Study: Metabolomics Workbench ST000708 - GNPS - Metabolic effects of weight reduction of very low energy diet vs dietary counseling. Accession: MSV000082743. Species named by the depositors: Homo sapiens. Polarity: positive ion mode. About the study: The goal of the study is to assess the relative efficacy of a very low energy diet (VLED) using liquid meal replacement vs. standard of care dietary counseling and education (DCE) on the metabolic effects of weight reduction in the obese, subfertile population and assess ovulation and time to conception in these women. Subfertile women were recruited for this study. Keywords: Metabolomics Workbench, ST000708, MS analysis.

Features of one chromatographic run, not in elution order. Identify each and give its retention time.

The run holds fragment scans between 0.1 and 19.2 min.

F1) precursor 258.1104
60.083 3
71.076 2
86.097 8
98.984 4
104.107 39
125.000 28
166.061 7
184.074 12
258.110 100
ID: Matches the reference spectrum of Glycero-3-phosphocholine. Formula C8H20NO6P, ion [M+H]+, structure C[N+](C)(C)CCOP(=O)([O-])OCC(O)CO. Regioisomers cannot be ruled out by MS2. Belongs to Lipids and lipid-like molecules / Glycerophospholipids. tR 0.3 min.
Peak formulas, by exact mass: m/z 86.097 C5H12N+ | m/z 98.984 H4O4P+ | m/z 104.107 C5H14NO+ choline | m/z 125.000 C2H6O4P+ | m/z 184.074 C5H15NO4P+ phosphocholine head group | m/z 258.110 precursor

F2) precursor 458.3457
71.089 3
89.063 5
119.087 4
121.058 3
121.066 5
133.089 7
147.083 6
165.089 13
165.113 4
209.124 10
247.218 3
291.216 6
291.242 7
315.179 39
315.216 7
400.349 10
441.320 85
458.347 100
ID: C25H48NO6+; most likely C25H44O6 as [M+NH4]+. No structure assigned. Class: Benzene and substituted derivatives. (p = 0.95). tR 1.5 min.
Peak formulas, by exact mass: m/z 121.066 C8H9O+ | m/z 165.113 C7H17O4+ | m/z 291.216 C15H31O5+ | m/z 315.179 C16H27O6+ | m/z 315.216 C17H31O5+ | m/z 441.320 C25H45O6+ (loss of NH3) | m/z 458.347 precursor
Structure candidates for C25H44O6 [M+NH4]+, most likely first: CCCCCCC(C)(C)c1ccc(OCCOCCOCCOCCOCCO)cc1 (0.50) | CCCCCCCCCc1ccc(OCCOCCOCCOCCOCCO)cc1 (0.06) | CCC(C)CCC(CC)c1ccc(OCCOCCOCCOCCOCCO)cc1 (0.04) | CCCCCC(C)(CC)c1ccc(OCCOCCOCCOCCOCCO)cc1 (0.04) | not listed (0.36)

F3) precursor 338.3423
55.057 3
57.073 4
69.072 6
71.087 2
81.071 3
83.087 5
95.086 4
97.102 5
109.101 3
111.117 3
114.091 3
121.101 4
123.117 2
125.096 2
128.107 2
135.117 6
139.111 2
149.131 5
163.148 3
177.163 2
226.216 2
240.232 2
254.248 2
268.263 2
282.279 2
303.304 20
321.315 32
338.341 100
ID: The ion is C22H44NO+. Class: Fatty Acyls. (p = 1.00). tR 4.5 min.
Peak formulas, by exact mass: m/z 83.087 C6H11+ | m/z 95.086 C7H11+ | m/z 97.102 C7H13+ | m/z 109.101 C8H13+ | m/z 111.117 C8H15+ | m/z 114.091 C6H12NO+ | m/z 121.101 C9H13+ | m/z 123.117 C9H15+ | m/z 125.096 C8H13O+ | m/z 128.107 C7H14NO+ | m/z 135.117 C10H15+ | m/z 139.111 C9H15O+ | m/z 163.148 C12H19+ | m/z 177.163 C13H21+ | m/z 226.216 C14H28NO+ | m/z 240.232 C15H30NO+ (loss of C7H14) | m/z 254.248 C16H32NO+ (loss of C6H12) | m/z 268.263 C17H34NO+ (loss of C5H10) | m/z 282.279 C18H36NO+ (loss of C4H8) | m/z 303.304 C22H39+ (loss of H2O + NH3) | m/z 321.315 C22H41O+ (loss of NH3) | m/z 338.341 precursor

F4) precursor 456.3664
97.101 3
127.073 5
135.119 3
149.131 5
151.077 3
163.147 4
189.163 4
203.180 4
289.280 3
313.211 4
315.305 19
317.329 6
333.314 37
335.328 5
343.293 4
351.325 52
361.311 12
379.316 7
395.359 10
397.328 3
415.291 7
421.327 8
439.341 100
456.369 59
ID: C26H50NO5+; most likely C26H46O5 as [M+NH4]+. No structure assigned. (p = 0.97). tR 4.1 min.
Peak formulas, by exact mass: m/z 315.305 C23H39+ | m/z 333.314 C23H41O+ | m/z 351.325 C23H43O2+ | m/z 361.311 C24H41O2+ (loss of C2H9NO3) | m/z 439.341 C26H47O5+ (loss of NH3) | m/z 456.369 precursor
Structure candidates for C26H46O5 [M+NH4]+, most likely first: CCCCCCCCCCCCCCCCCC=C1CC(CO)(COC(C)=O)OC1=O (0.46) | not listed (0.54)

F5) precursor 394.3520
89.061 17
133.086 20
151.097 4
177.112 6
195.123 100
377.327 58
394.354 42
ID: C21H48NO5+; most likely C21H44O5 as [M+NH4]+. No structure assigned. Class: Organooxygen compounds. (p = 0.95). tR 2.2 min.
Peak formulas, by exact mass: m/z 151.097 C6H15O4+ | m/z 195.123 C8H19O5+ | m/z 377.327 C21H45O5+ (loss of NH3) | m/z 394.354 precursor
Structure candidates for C21H44O5 [M+NH4]+, most likely first: 2-[2-[2-(2-tridecoxyethoxy)ethoxy]ethoxy]ethanol, CCCCCCCCCCCCCOCCOCCOCCOCCO (0.26) | 2-[2-[2-[2-(11-methyldodecoxy)ethoxy]ethoxy]ethoxy]ethanol, CC(C)CCCCCCCCCCOCCOCCOCCOCCO (0.03) | not listed (0.71)

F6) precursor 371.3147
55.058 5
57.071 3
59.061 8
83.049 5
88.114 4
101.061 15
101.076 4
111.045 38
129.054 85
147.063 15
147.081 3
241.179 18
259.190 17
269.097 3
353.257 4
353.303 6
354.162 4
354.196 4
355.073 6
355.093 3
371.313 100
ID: Formula C22H42O4, ion [M+H]+. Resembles Di(2-ethylhexyl) adipate (CCCCC(CC)COC(=O)CCCCC(=O)OCC(CC)CCCC) but not peak for peak; possibly an isomer. (Lipids and lipid-like molecules / Fatty Acyls). tR 3.8 min.
Peak formulas, by exact mass: m/z 83.049 C5H7O+ | m/z 101.061 C5H9O2+ | m/z 111.045 C6H7O2+ | m/z 129.054 C6H9O3+ | m/z 241.179 C14H25O3+ | m/z 259.190 C14H27O4+ | m/z 371.313 precursor

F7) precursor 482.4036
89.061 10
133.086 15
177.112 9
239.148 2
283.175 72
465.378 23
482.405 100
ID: C25H56NO7+; most likely C25H52O7 as [M+NH4]+. No structure assigned. Class: Organooxygen compounds. (p = 0.94). tR 2.0 min.
Peak formulas, by exact mass: m/z 283.175 C12H27O7+ | m/z 465.378 C25H53O7+ (loss of NH3) | m/z 482.405 precursor
Structure candidates for C25H52O7 [M+NH4]+, most likely first: CCCCCCCCCCCCCOCCOCCOCCOCCOCCOCCO (0.22) | CCCCCCCCCCCC(C)OCCOCCOCCOCCOCCOCCO (in silico) (0.10) | not listed (0.68)

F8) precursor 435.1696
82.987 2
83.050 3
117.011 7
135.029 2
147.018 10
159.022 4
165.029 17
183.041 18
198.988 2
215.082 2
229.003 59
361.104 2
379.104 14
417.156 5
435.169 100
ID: C19H33O7P2+; most likely C19H32O7P2 as [M+H]+. No structure assigned. Class: Benzene and substituted derivatives. (p = 0.94). tR 1.9 min.
Peak formulas, by exact mass: m/z 83.050 C5H7O+ | m/z 159.022 C6H8O3P+ | m/z 229.003 C5H11O6P2+ | m/z 435.169 precursor
Structure candidates for C19H32O7P2 [M+H]+, most likely first: CC(C)(C)c1ccc(OP2OCC(CO)(COP(O)O)CO2)c(C(C)(C)C)c1 (in silico) (0.20) | not listed (0.80)

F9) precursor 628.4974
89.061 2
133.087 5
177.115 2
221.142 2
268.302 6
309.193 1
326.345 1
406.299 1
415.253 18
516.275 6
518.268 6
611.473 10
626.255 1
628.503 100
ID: The ion is C32H70NO10+. Class: Organooxygen compounds. (p = 0.99). tR 2.4 min.
Peak formulas, by exact mass: m/z 133.087 C6H13O3+ | m/z 177.115 C11H15NO+• | m/z 268.302 C18H38N+ | m/z 309.193 C14H29O7+ | m/z 415.253 C18H39O10+ | m/z 611.473 C32H67O10+ (loss of NH3) | m/z 628.503 precursor

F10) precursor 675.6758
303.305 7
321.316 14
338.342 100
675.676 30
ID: The ion is C44H87N2O2+. Class: Fatty Acyls. (p = 0.98). tR 4.5 min.
Peak formulas, by exact mass: m/z 303.305 C22H39+ | m/z 321.316 C22H41O+ | m/z 338.342 C22H44NO+ | m/z 675.676 precursor

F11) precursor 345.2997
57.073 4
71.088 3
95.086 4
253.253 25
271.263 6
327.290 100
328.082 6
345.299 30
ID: The ion is C20H41O4+. Class: Glycerolipids. (p = 1.00). tR 3.1 min.
Peak formulas, by exact mass: m/z 95.086 C7H11+ | m/z 253.253 C17H33O+ (loss of C3H8O3) | m/z 271.263 C17H35O2+ (loss of C3H6O2) | m/z 327.290 C20H39O3+ (loss of H2O) | m/z 345.299 precursor

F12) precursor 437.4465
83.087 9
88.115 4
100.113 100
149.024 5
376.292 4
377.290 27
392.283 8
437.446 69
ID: C28H57N2O+; most likely C28H56N2O as [M+H]+. No structure assigned. (p = 0.96). tR 4.6 min.
Peak formulas, by exact mass: m/z 100.113 C6H14N+ | m/z 437.446 precursor

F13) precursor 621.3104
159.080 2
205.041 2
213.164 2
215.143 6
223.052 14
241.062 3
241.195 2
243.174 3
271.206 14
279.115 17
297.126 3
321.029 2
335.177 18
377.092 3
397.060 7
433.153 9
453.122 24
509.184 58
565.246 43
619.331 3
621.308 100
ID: C33H51O7P2+; most likely C33H50O7P2 as [M+H]+. No structure assigned. Class: Benzene and substituted derivatives. (p = 0.96). tR 4.8 min.
Peak formulas, by exact mass: m/z 215.143 C15H19O+ | m/z 223.052 C11H12O3P+ | m/z 241.062 C11H14O4P+ | m/z 241.195 C18H25+ | m/z 243.174 C17H23O+ | m/z 271.206 C19H27O+ | m/z 279.115 C15H20O3P+ | m/z 297.126 C15H22O4P+ | m/z 377.092 C15H23O7P2+ | m/z 397.060 C17H19O7P2+ | m/z 433.153 C19H31O7P2+ | m/z 453.122 C21H27O7P2+ | m/z 509.184 C25H35O7P2+ | m/z 565.246 C29H43O7P2+ (loss of C4H8) | m/z 621.308 precursor
Structure candidates for C33H50O7P2 [M+H]+, most likely first: CC(C)(C)c1ccc(OP2OCC3(CO2)COP(=O)(Oc2ccc(C(C)(C)C)cc2C(C)(C)C)OC3)c(C(C)(C)C)c1 (0.30) | CC(C)(C)c1ccc(OP2(=O)OCC3(CO2)COP(=O)(c2ccc(C(C)(C)C)cc2C(C)(C)C)OC3)c(C(C)(C)C)c1 (in silico) (0.04) | not listed (0.66)

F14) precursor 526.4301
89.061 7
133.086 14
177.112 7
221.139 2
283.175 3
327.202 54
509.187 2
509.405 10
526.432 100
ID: C27H60NO8+; most likely C27H56O8 as [M+NH4]+. No structure assigned. Class: Organooxygen compounds. (p = 0.92). tR 2.0 min.
Peak formulas, by exact mass: m/z 283.175 C12H27O7+ | m/z 327.202 C14H31O8+ | m/z 509.405 C27H57O8+ (loss of NH3) | m/z 526.432 precursor

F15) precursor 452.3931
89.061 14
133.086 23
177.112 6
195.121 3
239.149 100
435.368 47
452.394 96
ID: C24H54NO6+; most likely C24H50O6 as [M+NH4]+. No structure assigned. Class: Organooxygen compounds. (p = 0.98). tR 2.5 min.
Peak formulas, by exact mass: m/z 239.149 C10H23O6+ | m/z 435.368 C24H51O6+ (loss of NH3) | m/z 452.394 precursor
Structure candidates for C24H50O6 [M+NH4]+, most likely first: CCCCCCCCCCCCCCOCCOCCOCCOCCOCCO (0.43) | CCCCCCCCCCCCC(C)OCCOCCOCCOCCOCCO (in silico) (0.05) | not listed (0.52)

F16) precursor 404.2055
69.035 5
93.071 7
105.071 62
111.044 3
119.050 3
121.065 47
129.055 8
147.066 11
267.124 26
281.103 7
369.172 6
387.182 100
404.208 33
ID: C22H30NO6+; most likely C22H26O6 as [M+NH4]+. No structure assigned. (p = 0.99). tR 0.5 min.
Peak formulas, by exact mass: m/z 93.071 C7H9+ | m/z 105.071 C8H9+ | m/z 121.065 C8H9O+ | m/z 129.055 C6H9O3+ | m/z 147.066 C6H11O4+ | m/z 267.124 C14H19O5+ | m/z 281.103 C14H17O6+ | m/z 369.172 C22H25O5+ (loss of H2O + NH3) | m/z 387.182 C22H27O6+ (loss of NH3) | m/z 404.208 precursor
Structure candidates for C22H26O6 [M+NH4]+, most likely first: Cc1ccc(C2OC3COC(c4ccc(C)cc4)OC3C(C(O)CO)O2)cc1 (0.47) | Cc1cccc(C2OC3COC(c4cccc(C)c4)OC3C(C(O)CO)O2)c1 (0.06) | Cc1ccccc1C1OC2COC(c3ccccc3C)OC2C(C(O)CO)O1 (0.05) | Cc1ccc(C2OCC(C3OC(c4ccc(C)cc4)OC3C(O)CO)O2)cc1 (0.04) | not listed (0.38)

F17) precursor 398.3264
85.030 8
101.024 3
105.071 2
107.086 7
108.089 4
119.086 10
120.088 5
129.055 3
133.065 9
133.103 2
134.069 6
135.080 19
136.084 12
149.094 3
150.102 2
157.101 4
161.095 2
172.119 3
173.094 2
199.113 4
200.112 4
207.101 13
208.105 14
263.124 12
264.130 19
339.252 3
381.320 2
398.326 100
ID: Lipid: CAR 16:1 (C23H43NO4, [M+H]+). Double-bond position and branching are not determined. tR 1.2 min.
Peak formulas, by exact mass: m/z 101.024 C4H5O3+ | m/z 105.071 C8H9+ | m/z 107.086 C8H11+ | m/z 119.086 C9H11+ | m/z 129.055 C6H9O3+ | m/z 133.065 C9H9O+ | m/z 135.080 C9H11O+ | m/z 157.101 C12H13+ | m/z 199.113 C14H15O+ | m/z 207.101 C12H15O3+ | m/z 339.252 C20H35O4+ (loss of C3H9N) | m/z 398.326 precursor

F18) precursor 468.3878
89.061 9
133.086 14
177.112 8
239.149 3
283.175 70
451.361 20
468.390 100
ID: C24H54NO7+; most likely C24H50O7 as [M+NH4]+. No structure assigned. Class: Organooxygen compounds. (p = 0.98). tR 1.7 min.
Peak formulas, by exact mass: m/z 239.149 C10H23O6+ | m/z 283.175 C12H27O7+ | m/z 451.361 C24H51O7+ (loss of NH3) | m/z 468.390 precursor
Structure candidates for C24H50O7 [M+NH4]+, most likely first: Hexaethylene glycol monododecyl ether, CCCCCCCCCCCCOCCOCCOCCOCCOCCOCCO (0.45) | CCCCCCCCCCC(C)OCCOCCOCCOCCOCCOCCO (in silico) (0.04) | CCCCCCCC(CCCC)OCCOCCOCCOCCOCCOCCO (0.03) | not listed (0.48)

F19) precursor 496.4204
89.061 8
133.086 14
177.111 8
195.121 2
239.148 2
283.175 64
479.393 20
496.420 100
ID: C26H58NO7+; most likely C26H54O7 as [M+NH4]+. No structure assigned. Class: Organooxygen compounds. (p = 0.99). tR 2.5 min.
Peak formulas, by exact mass: m/z 283.175 C12H27O7+ | m/z 479.393 C26H55O7+ (loss of NH3) | m/z 496.420 precursor
Structure candidates for C26H54O7 [M+NH4]+, most likely first: 3,6,9,12,15,18-Hexaoxadotriacontan-1-ol, CCCCCCCCCCCCCCOCCOCCOCCOCCOCCOCCO (0.30) | CCCCCCCCCCCCC(C)OCCOCCOCCOCCOCCOCCO (in silico) (0.07) | not listed (0.63)

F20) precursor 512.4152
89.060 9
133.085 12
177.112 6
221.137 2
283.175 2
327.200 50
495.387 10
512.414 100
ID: C26H58NO8+; most likely C26H54O8 as [M+NH4]+. No structure assigned. Class: Organooxygen compounds. (p = 0.97). tR 1.6 min.
Peak formulas, by exact mass: m/z 89.060 C4H9O2+ | m/z 133.085 C6H13O3+ | m/z 177.112 C8H17O4+ | m/z 221.137 C10H21O5+ | m/z 327.200 C14H31O8+ | m/z 495.387 C26H55O8+ (loss of NH3) | m/z 512.414 precursor
Structure candidates for C26H54O8 [M+NH4]+, most likely first: Dodecylheptaglycol, CCCCCCCCCCCCOCCOCCOCCOCCOCCOCCOCCO (0.18) | CCCCCCCCCCC(C)OCCOCCOCCOCCOCCOCCOCCO (in silico) (0.07) | CCCCCCCC(CCCC)OCCOCCOCCOCCOCCOCCOCCO (0.06) | not listed (0.69)
